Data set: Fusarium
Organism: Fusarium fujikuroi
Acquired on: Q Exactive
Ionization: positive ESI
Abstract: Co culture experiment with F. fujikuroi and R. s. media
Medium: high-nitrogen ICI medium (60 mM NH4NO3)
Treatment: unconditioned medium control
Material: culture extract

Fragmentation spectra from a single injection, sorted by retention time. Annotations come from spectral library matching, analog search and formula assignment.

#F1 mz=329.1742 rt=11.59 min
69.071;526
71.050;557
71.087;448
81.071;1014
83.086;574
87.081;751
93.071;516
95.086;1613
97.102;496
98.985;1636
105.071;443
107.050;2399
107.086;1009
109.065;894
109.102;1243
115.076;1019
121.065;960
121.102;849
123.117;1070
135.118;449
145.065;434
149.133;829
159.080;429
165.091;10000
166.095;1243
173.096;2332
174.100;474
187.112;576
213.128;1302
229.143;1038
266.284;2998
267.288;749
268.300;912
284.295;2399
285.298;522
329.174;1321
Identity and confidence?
Composition C20H25O4+; not identified further. (p = 1.00).
Peaks: 69.071 C5H9+ | 71.050 C4H7O+ | 71.087 C5H11+ | 81.071 C6H9+ | 83.086 C6H11+ | 87.081 C5H11O+ | 93.071 C7H9+ | 95.086 C7H11+ | 97.102 C7H13+ | 105.071 C8H9+ | 107.050 C7H7O+ | 107.086 C8H11+ | 109.065 C7H9O+ | 109.102 C8H13+ | 115.076 C6H11O2+ | 121.065 C8H9O+ | 121.102 C9H13+ | 123.117 C9H15+ | 135.118 C10H15+ | 145.065 C10H9O+ | 149.133 C11H17+ | 159.080 C11H11O+ | 165.091 C10H13O2+ | 173.096 C12H13O+ | 187.112 C13H15O+ | 213.128 C15H17O+ | 229.143 C12H21O4+ | 329.174 precursor

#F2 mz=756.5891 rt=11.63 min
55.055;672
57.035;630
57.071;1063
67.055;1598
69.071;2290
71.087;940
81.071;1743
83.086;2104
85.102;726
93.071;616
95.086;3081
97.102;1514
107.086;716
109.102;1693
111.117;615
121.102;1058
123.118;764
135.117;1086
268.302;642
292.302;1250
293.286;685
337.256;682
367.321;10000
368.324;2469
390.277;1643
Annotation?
Ion C43H83NO7P+, likely [M+H]+ of C43H82NO7P; structure open. Class: Glycerophospholipids. (p = 0.98).
Peaks: 57.035 C3H5O+ | 57.071 C4H9+ | 67.055 C5H7+ | 69.071 C5H9+ | 71.087 C5H11+ | 81.071 C6H9+ | 83.086 C6H11+ | 85.102 C6H13+ | 93.071 C7H9+ | 95.086 C7H11+ | 97.102 C7H13+ | 107.086 C8H11+ | 109.102 C8H13+ | 111.117 C8H15+ | 121.102 C9H13+ | 123.118 C9H15+ | 135.117 C10H15+ | 268.302 C18H38N+ | 293.286 C20H37O+ | 367.321 C23H43O3+ | 390.277 C20H41NO4P+

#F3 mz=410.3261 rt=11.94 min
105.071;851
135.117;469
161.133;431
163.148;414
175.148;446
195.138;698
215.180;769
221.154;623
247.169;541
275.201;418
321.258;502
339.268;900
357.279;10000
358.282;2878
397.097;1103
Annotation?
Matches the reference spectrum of Deoxycholic acid. Formula C24H40O4, ion [M+NH4]+, structure CC(CCC(=O)O)C1CCC2C3CCC4CC(O)CCC4(C)C3CC(O)C12C. The isomer ChenoDeoxyCholic acid (CC(CCC(=O)O)C1CCC2C3C(O)CC4CC(O)CCC4(C)C3CCC12C) fits about as well. Class: Lipids and lipid-like molecules / Steroids and steroid derivatives.
Peaks: 105.071 C8H9+ | 135.117 C10H15+ | 161.133 C12H17+ | 163.148 C12H19+ | 175.148 C13H19+ | 195.138 C12H19O2+ | 215.180 C16H23+ | 221.154 C14H21O2+ | 321.258 C24H33+ (loss of H11NO4) | 339.268 C24H35O+ (loss of H9NO3) | 357.279 C24H37O2+ (loss of 2 H2O + NH3)

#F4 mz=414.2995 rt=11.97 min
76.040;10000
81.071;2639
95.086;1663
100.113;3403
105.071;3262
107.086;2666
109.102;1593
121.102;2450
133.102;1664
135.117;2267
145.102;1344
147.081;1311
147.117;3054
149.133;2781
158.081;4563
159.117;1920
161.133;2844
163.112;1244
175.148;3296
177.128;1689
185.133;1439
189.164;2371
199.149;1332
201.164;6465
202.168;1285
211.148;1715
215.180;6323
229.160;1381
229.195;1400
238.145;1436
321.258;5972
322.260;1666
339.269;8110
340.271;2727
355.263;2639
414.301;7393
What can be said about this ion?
Composition C26H40NO3+; not identified further. Class: Steroids and steroid derivatives. (p = 1.00).
Peaks: 76.040 C2H6NO2+ | 81.071 C6H9+ | 95.086 C7H11+ | 100.113 C6H14N+ | 105.071 C8H9+ | 107.086 C8H11+ | 109.102 C8H13+ | 121.102 C9H13+ | 133.102 C10H13+ | 135.117 C10H15+ | 145.102 C11H13+ | 147.081 C10H11O+ | 147.117 C11H15+ | 149.133 C11H17+ | 158.081 C7H12NO3+ | 159.117 C12H15+ | 161.133 C12H17+ | 163.112 C11H15O+ | 175.148 C13H19+ | 177.128 C12H17O+ | 185.133 C14H17+ | 189.164 C14H21+ | 199.149 C15H19+ | 201.164 C15H21+ | 211.148 C16H19+ | 215.180 C16H23+ | 229.160 C16H21O+ | 229.195 C17H25+ | 238.145 C13H20NO3+ | 321.258 C24H33+ (loss of C2H7NO3) | 339.269 C24H35O+ (loss of C2H5NO2) | 355.263 C24H35O2+ (loss of C2H5NO) | 414.301 precursor

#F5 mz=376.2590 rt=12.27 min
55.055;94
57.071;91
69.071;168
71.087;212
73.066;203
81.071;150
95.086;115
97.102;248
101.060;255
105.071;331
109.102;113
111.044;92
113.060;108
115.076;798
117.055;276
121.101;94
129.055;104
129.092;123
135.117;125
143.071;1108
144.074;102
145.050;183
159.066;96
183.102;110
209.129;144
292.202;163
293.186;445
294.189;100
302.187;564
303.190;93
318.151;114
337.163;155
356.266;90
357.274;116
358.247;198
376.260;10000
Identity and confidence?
Ion formula probably C21H34N3O3+. (p = 0.90).
Peaks: 55.055 C4H7+ | 69.071 C5H9+ | 71.087 C5H11+ | 73.066 C4H9O+ | 81.071 C6H9+ | 95.086 C7H11+ | 97.102 C7H13+ | 101.060 C5H9O2+ | 105.071 C8H9+ | 109.102 C8H13+ | 111.044 C6H7O2+ | 113.060 C6H9O2+ | 115.076 C6H11O2+ | 117.055 C5H9O3+ | 121.101 C9H13+ | 129.055 C6H9O3+ | 129.092 C7H13O2+ | 135.117 C10H15+ | 183.102 C10H15O3+ | 209.129 C11H17N2O2+ | 292.202 C16H26N3O2+ (loss of C5H8O) | 293.186 C16H25N2O3+ (loss of C5H9N) | 302.187 C17H24N3O2+ (loss of C4H10O) | 376.260 precursor

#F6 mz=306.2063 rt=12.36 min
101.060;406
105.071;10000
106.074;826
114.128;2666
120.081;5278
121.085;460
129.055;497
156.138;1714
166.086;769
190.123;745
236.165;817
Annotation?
Ion C18H28NO3+, likely [M+H]+ of C18H27NO3; structure open. Class: Carboxylic acids and derivatives. (p = 0.98).
Peaks: 101.060 C5H9O2+ | 105.071 C8H9+ | 114.128 C7H16N+ | 120.081 C8H10N+ | 129.055 C6H9O3+ | 156.138 C9H18NO+ | 166.086 C9H12NO2+ | 190.123 C12H16NO+ | 236.165 C14H22NO2+ (loss of C4H6O)

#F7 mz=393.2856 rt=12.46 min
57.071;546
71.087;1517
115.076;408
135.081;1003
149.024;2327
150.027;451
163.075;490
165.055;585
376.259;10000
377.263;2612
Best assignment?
Ion formula probably C21H37N4O3+. (p = 0.64).
Peaks: 71.087 C5H11+ | 115.076 C6H11O2+ | 135.081 C9H11O+ | 149.024 C8H5O3+ | 163.075 C10H11O2+ | 165.055 C9H9O3+ | 376.259 C21H34N3O3+ (loss of NH3)
Chance of each structure for C21H33N3O3 [M+NH4]+: CC(C)(C)C(=O)Nc1cc(NC(=O)C(C)(C)C)cc(NC(=O)C(C)(C)C)c1, p=25% | something else, p=75%

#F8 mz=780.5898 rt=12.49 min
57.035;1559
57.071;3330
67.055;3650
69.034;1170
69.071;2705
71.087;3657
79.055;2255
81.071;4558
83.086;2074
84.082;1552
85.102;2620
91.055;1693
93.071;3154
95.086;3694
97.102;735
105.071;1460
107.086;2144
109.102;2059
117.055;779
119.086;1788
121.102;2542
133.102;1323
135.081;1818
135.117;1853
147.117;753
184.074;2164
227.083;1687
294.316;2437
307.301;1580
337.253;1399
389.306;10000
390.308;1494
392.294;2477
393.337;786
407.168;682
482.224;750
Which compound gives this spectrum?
Composition C45H83NO7P+; not identified further. Class: Glycerophospholipids. (p = 0.96).
Peaks: 57.035 C3H5O+ | 57.071 C4H9+ | 67.055 C5H7+ | 69.034 C4H5O+ | 69.071 C5H9+ | 71.087 C5H11+ | 79.055 C6H7+ | 81.071 C6H9+ | 83.086 C6H11+ | 84.082 C5H10N+ | 85.102 C6H13+ | 91.055 C7H7+ | 93.071 C7H9+ | 95.086 C7H11+ | 97.102 C7H13+ | 105.071 C8H9+ | 107.086 C8H11+ | 109.102 C8H13+ | 117.055 C5H9O3+ | 119.086 C9H11+ | 121.102 C9H13+ | 133.102 C10H13+ | 135.081 C9H11O+ | 135.117 C10H15+ | 147.117 C11H15+ | 184.074 C5H15NO4P+ | 227.083 C11H16O3P+ | 294.316 C20H40N+ | 307.301 C21H39O+ | 337.253 C24H33O+ | 389.306 C25H41O3+ | 392.294 C20H43NO4P+ | 393.337 C25H45O3+

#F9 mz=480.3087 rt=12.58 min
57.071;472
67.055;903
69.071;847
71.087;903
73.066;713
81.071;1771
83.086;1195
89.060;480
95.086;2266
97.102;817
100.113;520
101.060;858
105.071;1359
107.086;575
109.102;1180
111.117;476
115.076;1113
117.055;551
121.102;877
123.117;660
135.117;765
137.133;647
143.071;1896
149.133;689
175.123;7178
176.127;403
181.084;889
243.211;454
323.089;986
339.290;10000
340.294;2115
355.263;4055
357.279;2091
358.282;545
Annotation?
Lipid: LPE 18:1 (C23H46NO7P, [M+H]+). The chain is known only by its carbons and double bonds.
Peaks: 67.055 C5H7+ | 69.071 C5H9+ | 71.087 C5H11+ | 73.066 C4H9O+ | 81.071 C6H9+ | 83.086 C6H11+ | 89.060 C4H9O2+ | 95.086 C7H11+ | 97.102 C7H13+ | 100.113 C6H14N+ | 101.060 C5H9O2+ | 105.071 C8H9+ | 107.086 C8H11+ | 109.102 C8H13+ | 111.117 C8H15+ | 115.076 C6H11O2+ | 117.055 C5H9O3+ | 121.102 C9H13+ | 123.117 C9H15+ | 135.117 C10H15+ | 137.133 C10H17+ | 149.133 C11H17+ | 243.211 C18H27+ | 339.290 C21H39O3+ | 355.263 C17H40O5P+

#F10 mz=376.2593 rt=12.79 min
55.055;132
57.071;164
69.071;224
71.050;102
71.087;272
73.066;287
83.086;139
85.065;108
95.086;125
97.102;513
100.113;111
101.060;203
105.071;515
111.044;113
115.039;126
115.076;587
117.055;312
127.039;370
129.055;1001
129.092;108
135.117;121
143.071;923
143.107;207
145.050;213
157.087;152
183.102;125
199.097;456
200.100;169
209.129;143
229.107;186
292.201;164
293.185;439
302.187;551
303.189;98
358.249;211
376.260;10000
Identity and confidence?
Ion formula probably C21H34N3O3+. (p = 0.77).
Peaks: 55.055 C4H7+ | 69.071 C5H9+ | 71.050 C4H7O+ | 71.087 C5H11+ | 73.066 C4H9O+ | 83.086 C6H11+ | 85.065 C5H9O+ | 95.086 C7H11+ | 97.102 C7H13+ | 100.113 C6H14N+ | 101.060 C5H9O2+ | 105.071 C8H9+ | 111.044 C6H7O2+ | 115.039 C5H7O3+ | 115.076 C6H11O2+ | 117.055 C5H9O3+ | 127.039 C6H7O3+ | 129.055 C6H9O3+ | 129.092 C7H13O2+ | 135.117 C10H15+ | 143.107 C8H15O2+ | 157.087 C8H13O3+ | 183.102 C10H15O3+ | 209.129 C11H17N2O2+ | 293.185 C16H25N2O3+ (loss of C5H9N) | 302.187 C17H24N3O2+ (loss of C4H10O) | 358.249 C21H32N3O2+ (loss of H2O) | 376.260 precursor

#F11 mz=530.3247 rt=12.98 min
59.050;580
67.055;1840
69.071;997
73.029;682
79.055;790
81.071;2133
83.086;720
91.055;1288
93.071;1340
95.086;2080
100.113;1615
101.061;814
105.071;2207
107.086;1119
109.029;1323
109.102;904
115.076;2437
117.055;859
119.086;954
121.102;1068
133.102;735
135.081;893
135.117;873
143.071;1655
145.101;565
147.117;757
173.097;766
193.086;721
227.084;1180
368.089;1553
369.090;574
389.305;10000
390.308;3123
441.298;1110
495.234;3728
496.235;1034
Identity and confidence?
[M+H]+ of LPE 22:4, C27H48NO7P (rule-based lipid annotation).
Peaks: 59.050 C3H7O+ | 67.055 C5H7+ | 69.071 C5H9+ | 73.029 C3H5O2+ | 79.055 C6H7+ | 81.071 C6H9+ | 83.086 C6H11+ | 91.055 C7H7+ | 93.071 C7H9+ | 95.086 C7H11+ | 100.113 C6H14N+ | 101.061 C5H9O2+ | 105.071 C8H9+ | 107.086 C8H11+ | 109.029 C6H5O2+ | 109.102 C8H13+ | 115.076 C6H11O2+ | 117.055 C5H9O3+ | 119.086 C9H11+ | 121.102 C9H13+ | 133.102 C10H13+ | 135.081 C9H11O+ | 135.117 C10H15+ | 145.101 C11H13+ | 147.117 C11H15+ | 173.097 C12H13O+ | 193.086 C11H13O3+ | 227.084 C11H16O3P+ | 389.305 C25H41O3+ | 441.298 C21H46O7P+ (loss of C6H3N)

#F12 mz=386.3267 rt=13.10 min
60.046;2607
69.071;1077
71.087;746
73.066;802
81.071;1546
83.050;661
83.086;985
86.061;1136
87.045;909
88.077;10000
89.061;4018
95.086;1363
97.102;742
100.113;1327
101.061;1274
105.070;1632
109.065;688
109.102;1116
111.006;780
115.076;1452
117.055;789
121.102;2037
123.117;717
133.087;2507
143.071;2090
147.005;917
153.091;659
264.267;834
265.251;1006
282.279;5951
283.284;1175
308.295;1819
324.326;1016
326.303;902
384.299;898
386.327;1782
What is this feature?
Composition C22H44NO4+; not identified further. (p = 0.94).
Peaks: 60.046 C2H6NO+ | 69.071 C5H9+ | 71.087 C5H11+ | 73.066 C4H9O+ | 81.071 C6H9+ | 83.050 C5H7O+ | 83.086 C6H11+ | 86.061 C4H8NO+ | 87.045 C4H7O2+ | 88.077 C4H10NO+ | 95.086 C7H11+ | 97.102 C7H13+ | 100.113 C6H14N+ | 101.061 C5H9O2+ | 105.070 C8H9+ | 109.065 C7H9O+ | 109.102 C8H13+ | 115.076 C6H11O2+ | 117.055 C5H9O3+ | 121.102 C9H13+ | 123.117 C9H15+ | 153.091 C9H13O2+ | 282.279 C18H36NO+ | 308.295 C20H38NO+ (loss of C2H6O3) | 324.326 C21H42NO+ (loss of CH2O3) | 386.327 precursor

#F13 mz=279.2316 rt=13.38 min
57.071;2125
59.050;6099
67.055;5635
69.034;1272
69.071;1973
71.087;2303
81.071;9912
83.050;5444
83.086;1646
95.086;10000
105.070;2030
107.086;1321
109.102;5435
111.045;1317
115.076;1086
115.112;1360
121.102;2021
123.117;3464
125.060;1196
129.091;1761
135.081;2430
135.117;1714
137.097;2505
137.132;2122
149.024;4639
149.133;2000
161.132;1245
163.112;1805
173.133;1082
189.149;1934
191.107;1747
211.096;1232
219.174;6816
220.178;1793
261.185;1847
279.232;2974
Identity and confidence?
Composition C18H31O2+; not identified further. (p = 1.00).
Peaks: 57.071 C4H9+ | 59.050 C3H7O+ | 67.055 C5H7+ | 69.034 C4H5O+ | 69.071 C5H9+ | 71.087 C5H11+ | 81.071 C6H9+ | 83.050 C5H7O+ | 83.086 C6H11+ | 95.086 C7H11+ | 105.070 C8H9+ | 107.086 C8H11+ | 109.102 C8H13+ | 111.045 C6H7O2+ | 115.076 C6H11O2+ | 115.112 C7H15O+ | 121.102 C9H13+ | 123.117 C9H15+ | 125.060 C7H9O2+ | 129.091 C7H13O2+ | 135.081 C9H11O+ | 135.117 C10H15+ | 137.097 C9H13O+ | 137.132 C10H17+ | 149.133 C11H17+ | 161.132 C12H17+ | 163.112 C11H15O+ | 219.174 C15H23O+ (loss of C3H8O) | 279.232 precursor

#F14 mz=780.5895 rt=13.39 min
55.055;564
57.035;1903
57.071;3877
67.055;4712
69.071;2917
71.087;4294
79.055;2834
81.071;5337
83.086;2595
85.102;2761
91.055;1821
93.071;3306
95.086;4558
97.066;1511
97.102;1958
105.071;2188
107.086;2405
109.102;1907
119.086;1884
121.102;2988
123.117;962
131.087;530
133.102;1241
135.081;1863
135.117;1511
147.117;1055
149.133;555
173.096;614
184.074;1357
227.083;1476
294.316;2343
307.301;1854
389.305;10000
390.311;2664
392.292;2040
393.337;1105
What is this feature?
Composition C45H83NO7P+; not identified further. Class: Glycerophospholipids. (p = 0.96).
Peaks: 55.055 C4H7+ | 67.055 C5H7+ | 69.071 C5H9+ | 71.087 C5H11+ | 79.055 C6H7+ | 81.071 C6H9+ | 83.086 C6H11+ | 85.102 C6H13+ | 91.055 C7H7+ | 93.071 C7H9+ | 95.086 C7H11+ | 97.066 C6H9O+ | 97.102 C7H13+ | 105.071 C8H9+ | 107.086 C8H11+ | 109.102 C8H13+ | 119.086 C9H11+ | 121.102 C9H13+ | 123.117 C9H15+ | 131.087 C10H11+ | 133.102 C10H13+ | 135.081 C9H11O+ | 135.117 C10H15+ | 147.117 C11H15+ | 149.133 C11H17+ | 173.096 C12H13O+ | 184.074 C5H15NO4P+ | 227.083 C11H16O3P+ | 294.316 C20H40N+ | 307.301 C21H39O+ | 389.305 C25H41O3+ | 392.292 C20H43NO4P+ | 393.337 C25H45O3+

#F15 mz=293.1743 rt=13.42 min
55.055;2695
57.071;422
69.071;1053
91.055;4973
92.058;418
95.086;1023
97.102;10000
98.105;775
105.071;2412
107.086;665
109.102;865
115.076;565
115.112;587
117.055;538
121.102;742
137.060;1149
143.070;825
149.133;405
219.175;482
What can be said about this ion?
Ion C17H25O4+, likely [M+H]+ of C17H24O4; structure open. (p = 0.98).
Peaks: 57.071 C4H9+ | 69.071 C5H9+ | 91.055 C7H7+ | 95.086 C7H11+ | 97.102 C7H13+ | 105.071 C8H9+ | 107.086 C8H11+ | 109.102 C8H13+ | 115.076 C6H11O2+ | 115.112 C7H15O+ | 117.055 C5H9O3+ | 121.102 C9H13+ | 137.060 C8H9O2+ | 149.133 C11H17+ | 219.175 C15H23O+ (loss of C2H2O3)

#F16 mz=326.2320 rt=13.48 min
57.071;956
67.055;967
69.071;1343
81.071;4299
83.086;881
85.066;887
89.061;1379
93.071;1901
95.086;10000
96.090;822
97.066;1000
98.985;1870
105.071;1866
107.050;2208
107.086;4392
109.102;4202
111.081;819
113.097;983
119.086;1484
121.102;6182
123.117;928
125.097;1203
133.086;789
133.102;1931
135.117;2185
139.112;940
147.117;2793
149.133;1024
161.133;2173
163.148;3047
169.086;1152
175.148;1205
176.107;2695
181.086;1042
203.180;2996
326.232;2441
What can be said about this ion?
Composition C18H32NO4+; not identified further. (p = 1.00).
Peaks: 57.071 C4H9+ | 67.055 C5H7+ | 69.071 C5H9+ | 81.071 C6H9+ | 83.086 C6H11+ | 85.066 C5H9O+ | 93.071 C7H9+ | 95.086 C7H11+ | 97.066 C6H9O+ | 105.071 C8H9+ | 107.050 C7H7O+ | 107.086 C8H11+ | 109.102 C8H13+ | 111.081 C7H11O+ | 113.097 C7H13O+ | 119.086 C9H11+ | 121.102 C9H13+ | 123.117 C9H15+ | 125.097 C8H13O+ | 133.102 C10H13+ | 135.117 C10H15+ | 139.112 C9H15O+ | 147.117 C11H15+ | 149.133 C11H17+ | 161.133 C12H17+ | 163.148 C12H19+ | 169.086 C9H13O3+ | 175.148 C13H19+ | 176.107 C11H14NO+ | 181.086 C10H13O3+ | 203.180 C15H23+ | 326.232 precursor

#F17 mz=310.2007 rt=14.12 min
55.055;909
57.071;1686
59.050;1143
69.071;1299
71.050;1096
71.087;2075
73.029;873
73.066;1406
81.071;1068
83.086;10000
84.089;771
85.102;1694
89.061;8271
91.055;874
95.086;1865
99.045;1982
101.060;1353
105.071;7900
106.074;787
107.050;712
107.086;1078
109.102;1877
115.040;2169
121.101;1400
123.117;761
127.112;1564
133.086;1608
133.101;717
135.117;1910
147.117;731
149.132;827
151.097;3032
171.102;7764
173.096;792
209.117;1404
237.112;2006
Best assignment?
Ion C17H28NO4+, likely [M+NH4]+ of C17H24O4; structure open. (p = 0.93).
Peaks: 55.055 C4H7+ | 57.071 C4H9+ | 59.050 C3H7O+ | 69.071 C5H9+ | 71.050 C4H7O+ | 71.087 C5H11+ | 73.029 C3H5O2+ | 73.066 C4H9O+ | 81.071 C6H9+ | 83.086 C6H11+ | 85.102 C6H13+ | 91.055 C7H7+ | 95.086 C7H11+ | 99.045 C5H7O2+ | 101.060 C5H9O2+ | 105.071 C8H9+ | 107.050 C7H7O+ | 107.086 C8H11+ | 109.102 C8H13+ | 115.040 C5H7O3+ | 121.101 C9H13+ | 123.117 C9H15+ | 127.112 C8H15O+ | 133.101 C10H13+ | 135.117 C10H15+ | 147.117 C11H15+ | 149.132 C11H17+ | 151.097 C6H15O4+ | 171.102 C9H15O3+ | 237.112 C13H17O4+ (loss of C4H11N)

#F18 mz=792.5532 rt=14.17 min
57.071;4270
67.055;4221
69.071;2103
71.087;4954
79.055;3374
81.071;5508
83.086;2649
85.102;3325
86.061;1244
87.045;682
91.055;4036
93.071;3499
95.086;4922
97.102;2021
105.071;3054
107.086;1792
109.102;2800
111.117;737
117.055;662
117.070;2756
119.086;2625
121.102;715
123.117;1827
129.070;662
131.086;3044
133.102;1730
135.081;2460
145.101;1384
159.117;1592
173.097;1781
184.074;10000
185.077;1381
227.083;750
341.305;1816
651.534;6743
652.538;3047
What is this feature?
Composition C45H79NO8P+; not identified further. Class: Glycerophospholipids. (p = 1.00).
Peaks: 57.071 C4H9+ | 67.055 C5H7+ | 69.071 C5H9+ | 71.087 C5H11+ | 79.055 C6H7+ | 81.071 C6H9+ | 83.086 C6H11+ | 85.102 C6H13+ | 86.061 C4H8NO+ | 87.045 C4H7O2+ | 91.055 C7H7+ | 93.071 C7H9+ | 95.086 C7H11+ | 97.102 C7H13+ | 105.071 C8H9+ | 107.086 C8H11+ | 109.102 C8H13+ | 111.117 C8H15+ | 117.055 C5H9O3+ | 117.070 C9H9+ | 119.086 C9H11+ | 121.102 C9H13+ | 123.117 C9H15+ | 129.070 C10H9+ | 131.086 C10H11+ | 133.102 C10H13+ | 135.081 C9H11O+ | 145.101 C11H13+ | 159.117 C12H15+ | 173.097 C12H13O+ | 184.074 C5H15NO4P+ | 227.083 C11H16O3P+ | 341.305 C21H41O3+
